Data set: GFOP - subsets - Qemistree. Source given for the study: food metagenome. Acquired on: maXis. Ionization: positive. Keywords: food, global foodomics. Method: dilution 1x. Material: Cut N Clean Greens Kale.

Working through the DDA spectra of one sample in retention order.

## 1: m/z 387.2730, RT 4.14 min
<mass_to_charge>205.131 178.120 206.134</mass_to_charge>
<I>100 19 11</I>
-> Ion formula C20H36N4NaO2+; adduct and structure open.
Fragment ions: 178.120 C9H17NNaO+; 205.131 C10H18N2NaO+

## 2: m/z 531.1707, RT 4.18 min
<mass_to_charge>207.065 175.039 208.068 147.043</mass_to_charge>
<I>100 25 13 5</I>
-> Ion formula C23H31O14+; adduct and structure open. Class: Cinnamic acids and derivatives.
Fragment ions: 147.043 C9H7O2+; 175.039 C10H7O3+; 207.065 C11H11O4+

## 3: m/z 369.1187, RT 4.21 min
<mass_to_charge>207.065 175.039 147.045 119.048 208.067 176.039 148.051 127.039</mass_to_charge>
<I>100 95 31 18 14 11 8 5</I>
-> Ion formula C17H21O9+; adduct and structure open. Class: Cinnamic acids and derivatives.
Fragment ions: 119.048 C8H7O+; 127.039 C6H7O3+; 147.045 C9H7O2+; 175.039 C10H7O3+; 207.065 C11H11O4+

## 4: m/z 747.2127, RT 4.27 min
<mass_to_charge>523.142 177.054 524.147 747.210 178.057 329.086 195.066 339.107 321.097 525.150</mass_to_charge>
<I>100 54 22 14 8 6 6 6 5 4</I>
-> C33H40NaO18+; most likely C33H40O18 as [M+Na]+. No structure assigned. Class: Cinnamic acids and derivatives.
Fragment ions: 177.054 C10H9O3+; 195.066 C10H11O4+; 321.097 C16H17O7+; 339.107 C16H19O8+; 747.210 C33H40NaO18+ precursor
Candidates for C33H40O18 [M+Na]+, with the chance of each: 2-Feruloyl-1-sinapoylgentiobiose, COc1cc(C=CC(=O)OC2C(OC(=O)C=Cc3cc(OC)c(O)c(OC)c3)OC(COC3OC(CO)C(O)C(O)C3O)C(O)C2O)ccc1O 0.14; something else 0.86

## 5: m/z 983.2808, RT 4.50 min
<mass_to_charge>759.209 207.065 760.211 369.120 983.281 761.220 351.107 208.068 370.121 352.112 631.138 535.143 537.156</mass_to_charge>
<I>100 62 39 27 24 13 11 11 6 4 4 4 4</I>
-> C45H52NaO23+; most likely C45H52O23 as [M+Na]+. No structure assigned. Class: Cinnamic acids and derivatives.
Fragment ions: 207.065 C11H11O4+; 351.107 C17H19O8+; 631.138 C22H31O21+; 761.220 C43H37O13+; 983.281 C45H52NaO23+ precursor
Candidates for C45H52O23 [M+Na]+, with the chance of each: COc1cc(C=CC(=O)OC2OC(COC3OC(CO)C(O)C(O)C3OC(=O)C=Cc3cc(OC)c(O)c(OC)c3)C(O)C(O)C2OC(=O)C=Cc2cc(OC)c(O)c(OC)c2)cc(OC)c1O 0.45; something else 0.55

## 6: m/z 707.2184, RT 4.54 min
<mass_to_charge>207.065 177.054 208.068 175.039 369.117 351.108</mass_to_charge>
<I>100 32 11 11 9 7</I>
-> Ion formula C33H39O17+; adduct and structure open. Class: Cinnamic acids and derivatives.
Fragment ions: 175.039 C10H7O3+; 177.054 C10H9O3+; 207.065 C11H11O4+; 351.108 C17H19O8+; 369.117 C17H21O9+
Candidates for C33H40O18 [M+H-H2O]+, with the chance of each: 2-Feruloyl-1-sinapoylgentiobiose, COc1cc(C=CC(=O)OC2C(OC(=O)C=Cc3cc(OC)c(O)c(OC)c3)OC(COC3OC(CO)C(O)C(O)C3O)C(O)C2O)ccc1O 0.06; Arillanin A, COc1cc(C=CC(=O)OC2C(O)C(CO)OC2(CO)OC2OC(COC(=O)C=Cc3cc(OC)c(O)c(OC)c3)C(O)C(O)C2O)ccc1O 0.04; COc1cc(C=CC(=O)OC2C(O)C(CO)OC(OC3(CO)OC(COC(=O)C=Cc4cc(OC)c(O)c(OC)c4)C(O)C3O)C2O)ccc1O 0.03; something else 0.87

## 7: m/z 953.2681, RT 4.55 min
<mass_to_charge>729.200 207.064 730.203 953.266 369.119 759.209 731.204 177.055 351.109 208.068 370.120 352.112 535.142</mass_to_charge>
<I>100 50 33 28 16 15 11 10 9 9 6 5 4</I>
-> C44H50NaO22+; most likely C44H50O22 as [M+Na]+. No structure assigned. Class: Cinnamic acids and derivatives.
Fragment ions: 177.055 C10H9O3+; 207.064 C11H11O4+; 369.119 C17H21O9+; 953.266 C44H50NaO22+ precursor
Candidates for C44H50O22 [M+Na]+, with the chance of each: 2-Feruloyl-1,2'-disinapoylgentiobiose, COc1cc(C=CC(=O)OC2C(OC(=O)C=Cc3cc(OC)c(O)c(OC)c3)OC(COC3OC(CO)C(O)C(O)C3OC(=O)C=Cc3cc(OC)c(O)c(OC)c3)C(O)C2O)ccc1O 0.21; COc1cc(C=CC(=O)OC2C(OC(=O)C=Cc3cc(OC)c(O)c(OC)c3)OC(COC3OC(COC(=O)C=Cc4cc(OC)c(O)c(OC)c4)C(O)C(O)C3O)C(O)C2O)ccc1O (in silico) 0.05; COc1cc(C=CC(=O)OC2C(OCC3OC(OC(=O)C=Cc4cc(OC)c(O)c(OC)c4)C(OC(=O)C=Cc4cc(OC)c(O)c(OC)c4)C(O)C3O)OC(CO)C(O)C2O)ccc1O (in silico) 0.04; something else 0.70

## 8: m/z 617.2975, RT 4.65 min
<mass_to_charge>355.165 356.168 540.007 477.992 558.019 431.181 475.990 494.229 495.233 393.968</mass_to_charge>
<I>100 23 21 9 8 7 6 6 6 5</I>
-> C34H41N4O7+; most likely C34H40N4O7 as [M+H]+. No structure assigned. Class: Tetrapyrroles and derivatives.
Fragment ions: 355.165 C20H23N2O4+; 431.181 C22H27N2O7+; 494.229 C27H32N3O6+

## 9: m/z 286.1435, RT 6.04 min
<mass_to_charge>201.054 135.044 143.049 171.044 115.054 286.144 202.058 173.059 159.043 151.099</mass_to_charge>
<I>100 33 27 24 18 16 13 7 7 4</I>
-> Level 2: Piperine | C17H19NO3 | [M+H]+ | O=C(C=CC=Cc1ccc2c(c1)OCO2)N1CCCCC1 Isomers are not excluded. (Alkaloids and derivatives).
Fragment ions: 115.054 C9H7+; 135.044 C8H7O2+; 143.049 C10H7O+; 159.043 C10H7O2+; 171.044 C11H7O2+; 173.059 C11H9O2+ (piece *C=CC=Cc1ccc2c(c1)OCO2); 201.054 C12H9O3+ (piece *C(=O)C=CC=Cc1ccc2c(c1)OCO2); 286.144 C17H20NO3+ precursor

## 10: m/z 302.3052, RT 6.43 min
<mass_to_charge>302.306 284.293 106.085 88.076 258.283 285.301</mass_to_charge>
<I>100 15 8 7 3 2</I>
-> Ion formula C18H40NO2+; adduct and structure open.
Fragment ions: 284.293 C18H38NO+ (H2O lost); 302.306 C18H40NO2+ precursor

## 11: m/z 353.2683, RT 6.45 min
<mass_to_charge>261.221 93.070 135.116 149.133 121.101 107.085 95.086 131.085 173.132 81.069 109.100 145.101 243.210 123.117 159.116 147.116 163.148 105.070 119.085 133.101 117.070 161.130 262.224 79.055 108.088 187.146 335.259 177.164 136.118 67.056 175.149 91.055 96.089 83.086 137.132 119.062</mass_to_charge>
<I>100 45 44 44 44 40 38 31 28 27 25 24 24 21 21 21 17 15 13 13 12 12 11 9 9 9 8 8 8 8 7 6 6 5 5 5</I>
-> Ion formula C21H37O4+; adduct and structure open. Class: Fatty Acyls.
Fragment ions: 79.055 C6H7+; 81.069 C6H9+; 93.070 C7H9+; 95.086 C7H11+; 105.070 C8H9+; 107.085 C8H11+; 117.070 C9H9+; 119.085 C9H11+; 121.101 C9H13+; 123.117 C9H15+; 131.085 C10H11+; 133.101 C10H13+; 135.116 C10H15+; 137.132 C10H17+; 145.101 C11H13+; 147.116 C11H15+; 149.133 C11H17+; 159.116 C12H15+; 163.148 C12H19+; 173.132 C13H17+; 175.149 C13H19+; 177.164 C13H21+; 243.210 C18H27+; 261.221 C18H29O+ (C3H8O3 lost); 335.259 C21H35O3+ (H2O lost)

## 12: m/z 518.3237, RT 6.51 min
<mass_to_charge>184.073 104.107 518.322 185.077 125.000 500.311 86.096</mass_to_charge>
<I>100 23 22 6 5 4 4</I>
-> Lipid: LPC 18:3 (C26H48NO7P, [M+H]+).
Fragment ions: 86.096 C5H12N+; 104.107 C5H14NO+; 125.000 C2H6O4P+; 184.073 C5H15NO4P+; 500.311 C26H47NO6P+ (H2O lost); 518.322 C26H49NO7P+ precursor

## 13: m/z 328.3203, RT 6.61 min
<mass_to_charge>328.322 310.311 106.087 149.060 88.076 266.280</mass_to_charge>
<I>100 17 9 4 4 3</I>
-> Ion formula C20H42NO2+; adduct and structure open.
Fragment ions: 88.076 C4H10NO+; 106.087 C4H12NO2+; 310.311 C20H40NO+ (H2O lost); 328.322 C20H42NO2+ precursor
Candidates for C20H41NO2 [M+H]+, with the chance of each: N,N-Dimethylsphingosine, CCCCCCCCCCCCCC=CC(O)C(CO)N(C)C 0.27; 6-(tetradecylamino)hexanoic acid, CCCCCCCCCCCCCCNCCCCCC(=O)O 0.04; NAE 18:0, CCCCCCCCCCCCCCCCCC(=O)NCCO 0.03; something else 0.66

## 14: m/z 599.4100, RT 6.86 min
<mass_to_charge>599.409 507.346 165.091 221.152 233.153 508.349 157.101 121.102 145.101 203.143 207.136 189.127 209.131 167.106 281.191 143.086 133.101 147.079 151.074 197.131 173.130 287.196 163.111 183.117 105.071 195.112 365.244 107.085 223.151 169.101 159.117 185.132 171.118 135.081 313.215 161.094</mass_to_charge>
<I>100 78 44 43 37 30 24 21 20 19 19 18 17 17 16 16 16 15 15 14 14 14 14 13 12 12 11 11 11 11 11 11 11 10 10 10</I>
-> Ion formula C40H55O4+; adduct and structure open. Class: Prenol lipids.
Fragment ions: 105.071 C8H9+; 107.085 C8H11+; 121.102 C9H13+; 133.101 C10H13+; 135.081 C9H11O+; 143.086 C11H11+; 145.101 C11H13+; 147.079 C10H11O+; 157.101 C12H13+; 159.117 C12H15+; 163.111 C11H15O+; 165.091 C10H13O2+; 167.106 C10H15O2+; 169.101 C13H13+; 183.117 C14H15+; 185.132 C14H17+; 189.127 C13H17O+; 203.143 C14H19O+; 209.131 C16H17+; 233.153 C15H21O2+; 281.191 C20H25O+; 313.215 C21H29O2+; 507.346 C33H47O4+ (C7H8 lost); 599.409 C40H55O4+ precursor

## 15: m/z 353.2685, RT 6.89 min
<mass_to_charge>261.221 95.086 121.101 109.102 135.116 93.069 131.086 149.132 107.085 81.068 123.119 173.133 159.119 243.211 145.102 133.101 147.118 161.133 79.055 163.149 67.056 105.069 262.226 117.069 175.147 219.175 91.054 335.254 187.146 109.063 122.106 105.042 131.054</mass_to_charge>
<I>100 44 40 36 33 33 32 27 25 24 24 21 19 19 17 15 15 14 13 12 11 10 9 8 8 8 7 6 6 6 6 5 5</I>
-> Ion formula C21H37O4+; adduct and structure open. Class: Fatty Acyls.
Fragment ions: 79.055 C6H7+; 91.054 C7H7+; 93.069 C7H9+; 95.086 C7H11+; 105.069 C8H9+; 107.085 C8H11+; 109.102 C8H13+; 117.069 C9H9+; 121.101 C9H13+; 131.086 C10H11+; 133.101 C10H13+; 135.116 C10H15+; 145.102 C11H13+; 149.132 C11H17+; 163.149 C12H19+; 173.133 C13H17+; 175.147 C13H19+; 219.175 C15H23O+; 243.211 C18H27+; 261.221 C18H29O+ (C3H8O3 lost)

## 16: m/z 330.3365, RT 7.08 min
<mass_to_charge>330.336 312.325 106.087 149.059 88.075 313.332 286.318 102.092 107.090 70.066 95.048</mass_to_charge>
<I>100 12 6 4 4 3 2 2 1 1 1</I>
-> Ion formula C20H44NO2+; adduct and structure open. Class: Fatty Acyls.
Fragment ions: 312.325 C20H42NO+ (H2O lost); 330.336 C20H44NO2+ precursor

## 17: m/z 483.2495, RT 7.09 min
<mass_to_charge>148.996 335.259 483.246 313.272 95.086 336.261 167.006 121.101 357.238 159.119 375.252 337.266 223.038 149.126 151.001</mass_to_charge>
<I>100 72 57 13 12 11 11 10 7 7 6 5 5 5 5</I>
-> C23H41NaO7P+; most likely C23H41O7P as [M+Na]+. No structure assigned. Class: Glycerophospholipids.
Fragment ions: 95.086 C7H11+; 121.101 C9H13+; 148.996 C2H7NaO4P+; 313.272 C19H37O3+; 335.259 C21H35O3+; 483.246 C23H41NaO7P+ precursor
Candidates for C23H41O7P [M+Na]+, with the chance of each: CCC=CCC=CCC=CCCCCCCCC(=O)OCC(O)COP(=O)(O)OCC 0.43; CCC=CCC=CCC=CCCCCCCCC(=O)OC(CO)COP(=O)(O)OCC (in silico) 0.03; something else 0.54

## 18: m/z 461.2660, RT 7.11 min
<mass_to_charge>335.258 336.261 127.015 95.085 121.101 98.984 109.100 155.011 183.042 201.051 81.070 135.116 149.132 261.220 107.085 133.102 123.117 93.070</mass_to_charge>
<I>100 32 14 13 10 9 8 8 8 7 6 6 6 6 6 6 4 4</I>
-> C23H42O7P+; most likely C23H41O7P as [M+H]+. No structure assigned. Class: Glycerophospholipids.
Fragment ions: 81.070 C6H9+; 93.070 C7H9+; 95.085 C7H11+; 98.984 H4O4P+; 107.085 C8H11+; 121.101 C9H13+; 123.117 C9H15+; 127.015 C2H8O4P+; 133.102 C10H13+; 135.116 C10H15+; 149.132 C11H17+; 155.011 C3H8O5P+; 183.042 C5H12O5P+; 201.051 C5H14O6P+; 261.220 C18H29O+; 335.258 C21H35O3+
Candidates for C23H41O7P [M+H]+, with the chance of each: CCC=CCC=CCC=CCCCCCCCC(=O)OCC(O)COP(=O)(O)OCC 0.44; CCC=CCC=CCC=CCCCCCCCC(=O)OC(CO)COP(=O)(O)OCC (in silico) 0.04; something else 0.52
